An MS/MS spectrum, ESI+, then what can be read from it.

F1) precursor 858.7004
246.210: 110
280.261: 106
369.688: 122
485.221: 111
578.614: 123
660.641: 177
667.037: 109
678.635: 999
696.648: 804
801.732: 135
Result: Likely formula C49H95NO10 ([M+H]+, ion C49H96NO10+). Class: Sphingolipids. (p = 1.00). RT = 1303 s Energy setting: 25.
Assigned peaks: 696.648 C43H86NO5+; 678.635 C43H84NO4+; 660.641 C47H82N+; 280.261 C18H34NO+

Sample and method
Sample origin: Hevea spruceana
MS platform: Thermo LTQ XL
This injection: method: positive mode, reversed phase C18; material: latex; chromatography: Reversed phase; CERI L-column3 C18 Metal-Free column (100 x 2mm, 2µm); species: H. spruceana; sample source: Latex
Project: Comprehensive lipidomic analysis of six Hevea species and varieties related to latex biosynthesis
